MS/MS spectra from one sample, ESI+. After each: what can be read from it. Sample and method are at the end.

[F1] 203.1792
>20%: 95.0854 [C7H11+]; 109.1010 [C8H13+ loss of C7H10]; 119.0853 [C9H11+ loss of C6H12]; 133.1009 [C10H13+ loss of C5H10]; 147.1165 [C11H15+ loss of C4H8]; 161.1322 [C12H17+ loss of C3H6]; 203.1791 [precursor] | 5-20%: 81.0698 [C6H9+]; 105.0697 [C8H9+ loss of C7H14]; 107.0854 [C8H11+ loss of C7H12]; 121.1009 [C9H13+ loss of C6H10]; 123.1166 [C9H15+ loss of C6H8]; 144.0805; 175.1478 [C13H19+ loss of C2H4] | <5%: 67.0542 [C5H7+]; 69.0698 [C5H9+]; 83.0854 [C6H11+]; 93.0698 [C7H9+]
Call: Composition C15H23+; not identified further. Retention time: 3.7 min.

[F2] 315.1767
>20%: 163.0723 [C6H7N6+] | 5-20%: 177.0880; 207.0985; 209.1141 [C8H13N6O+]; 239.1246 [C9H15N6O2+ loss of C3H8O2] | <5%: 164.0767
Call: Composition C12H23N6O4+; not identified further. Another ion of the same compound would help confirm this. Retention time: 3.8 min.

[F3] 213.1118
>20%: 57.0701 [C4H9+]; 111.0438 [C6H7O2+]; 139.0387 [C7H7O3+ loss of C4H10O]; 172.0964; 195.1012 [C11H15O3+ loss of H2O]; 213.1118 [precursor] | 5-20%: 83.0490 [C5H7O+]; 85.0646 [C5H9O+]; 139.0748 [C8H11O2+ loss of C3H6O2]; 139.1115 [C9H15O+ loss of C2H2O3]; 151.1115 [C10H15O+ loss of CH2O3]; 163.0750 [C10H11O2+ loss of CH6O2]; 167.1062 [C10H15O2+ loss of CH2O2] | <5%: 107.0854 [C8H11+]; 113.0595 [C6H9O2+]; 140.0425; 169.0857
Call: Composition C11H17O4+; not identified further. Retention time: 3.9 min.

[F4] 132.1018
>20%: 86.0963 [C5H12N+ loss of CH2O2] | 5-20%: 105.0698; 132.1017 [precursor] | <5%: 87.0995; 91.0541
Call: Ion C6H14NO2+, likely [M+H]+ of C6H13NO2; structure open. Likely class: Carboxylic acids and derivatives. Retention time: 3.7 min.
Chance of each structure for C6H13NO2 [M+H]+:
  36% Leucine, CC(C)CC(N)C(=O)O
  64% something else

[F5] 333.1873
>20%: 163.0723 [C6H7N6+]; 195.0986; 239.1246 [C9H15N6O2+ loss of C3H10O3] | 5-20%: 177.0879 [C7H9N6+]; 209.1141; 225.1090 | <5%: 164.0766; 207.0984
Call: Ion C12H25N6O5+, likely [M+H]+ of C12H24N6O5; structure open. Retention time: 3.8 min.
Chance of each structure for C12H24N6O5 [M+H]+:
  47% COCN(COC)c1nc(NCO)nc(N(COC)COC)n1
  30% COCNc1nc(N(CO)COC)nc(N(COC)COC)n1
  23% something else

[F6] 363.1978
>20%: 163.0723 [C6H7N6+]; 177.0879 [C7H9N6+]; 207.0985; 269.1351 [C10H17N6O3+ loss of C3H10O3] | 5-20%: 225.1090; 239.1246; 287.1455 [C10H19N6O4+ loss of C3H8O2] | <5%: 208.1018; 283.1507
Call: Ion C13H27N6O6+, likely [M+H]+ of C13H26N6O6; structure open. Likely class: Organonitrogen compounds. Retention time: 3.8 min.
Chance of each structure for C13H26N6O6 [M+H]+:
  46% COCN(CO)c1nc(N(CO)COC)nc(N(COC)COC)n1
  23% COCN(COC)c1nc(N(CO)CO)nc(N(COC)COC)n1
  31% something else

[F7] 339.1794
>20%: 95.0490 [C6H7O+]; 121.1010 [C9H13+]; 123.0438 [C7H7O2+]; 130.0650; 136.0755; 141.0543 [C7H9O3+]; 145.1009 [C11H13+]; 161.0957 [C11H13O+]; 163.1115 [C11H15O+]; 175.1115 [C12H15O+]; 181.1219 [C11H17O2+]; 239.1425 [C17H19O+]; 257.1532 [C17H21O2+ loss of CH6O4]; 267.1377 [C18H19O2+ loss of H8O4]; 285.1481 [C18H21O3+ loss of 3 H2O]; 303.1587 [C18H23O4+ loss of 2 H2O]; 321.1691 [C18H25O5+ loss of H2O] | 5-20%: 225.1272 [C16H17O+]
Call: Composition C18H27O6+; not identified further. Retention time: 3.8 min.

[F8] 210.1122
>20%: 150.0911 [C9H12NO+ loss of C2H4O2]; 164.1067 [C10H14NO+ loss of CH2O2] | 5-20%: 165.1101; 182.1173 [C10H16NO2+ loss of CO] | <5%: 120.0805; 149.0596 [C9H9O2+ loss of C2H7NO]; 167.0699 [C9H11O3+ loss of C2H5N]; 169.0856 [C9H13O3+ loss of C2H3N]
Call: Composition C11H16NO3+; not identified further. Retention time: 3.8 min.

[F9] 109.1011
>20%: 67.0543 [C5H7+ loss of C3H6]; 81.0698 [C6H9+ loss of C2H4]; 87.0039; 109.1010 [precursor] | 5-20%: 79.0542 [C6H7+ loss of C2H6] | <5%: 53.0389; 55.0545 [C4H7+ loss of C4H6]; 68.0576; 69.0698; 96.0092; 107.0853
Call: Composition C8H13+; not identified further. Retention time: 3.7 min.

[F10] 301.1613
>20%: 163.0723 [C6H7N6+]; 171.0549 | 5-20%: 177.0881; 189.0656; 195.0986 [C7H11N6O+]; 207.0985 [C8H11N6O+ loss of C3H10O3]; 225.1090 [C8H13N6O2+ loss of C3H8O2]; 239.1250 [C9H15N6O2+ loss of C2H6O2]; 261.0754; 283.0207 | <5%: 136.0616; 164.0767; 165.0886; 209.1142 [C8H13N6O+ loss of C3H8O3]; 256.1442
Call: Ion C11H21N6O4+, likely [M+H]+ of C11H20N6O4; structure open. Retention time: 3.8 min.
Chance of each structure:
  18% COCNc1nc(N(CO)COC)nc(N(CO)COC)n1 as [M+H-H2O]+
  7% COCNc1nc(NC(C)=O)nc(N(COC)COC)n1 as [M+H]+
  6% COCN(CO)c1nc(NCO)nc(N(COC)COC)n1 as [M+H-H2O]+
  4% COCNc1nc(N(C)COC)nc(N(C=O)COC)n1 as [M+H]+
  65% something else

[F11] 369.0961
>20%: 287.0334; 319.0594 [C19H11O5+ loss of CH6O2]; 323.0906 [C19H15O5+ loss of CH2O2]; 351.0855 [C20H15O6+ loss of H2O] | 5-20%: 279.0647 [C17H11O4+ loss of C3H6O3]; 290.0567; 291.0645 [C18H11O4+ loss of C2H6O3]; 308.0673; 320.0625; 324.0939; 352.0887 | <5%: 259.0385; 262.0623; 263.0688; 276.0411; 288.0392; 304.0359
Call: Ion C20H17O7+, likely [M+H]+ of C20H16O7; structure open. Retention time: 3.9 min.

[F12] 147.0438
>20%: 119.0490 [C8H7O+ loss of CO]; 147.0438 [precursor] | 5-20%: 91.0541 [C7H7+ loss of C2O2] | <5%: 120.0522
Call: Composition C9H7O2+; not identified further. Retention time: 3.8 min.

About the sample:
Source: Alternaria
Mass spectrometer: Q Exactive
Study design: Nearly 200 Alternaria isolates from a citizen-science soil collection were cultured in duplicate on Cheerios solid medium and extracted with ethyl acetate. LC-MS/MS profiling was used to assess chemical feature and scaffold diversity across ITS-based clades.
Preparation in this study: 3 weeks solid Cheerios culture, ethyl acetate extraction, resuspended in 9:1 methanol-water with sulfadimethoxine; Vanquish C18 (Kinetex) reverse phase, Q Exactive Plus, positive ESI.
Sample metadata: method: C18 reverse phase, positive ESI, Q Exactive; material: fungal culture extract; extract: ethyl acetate; time: 3 weeks
Study: Chemical and Genetic Fungal Diversity
Repository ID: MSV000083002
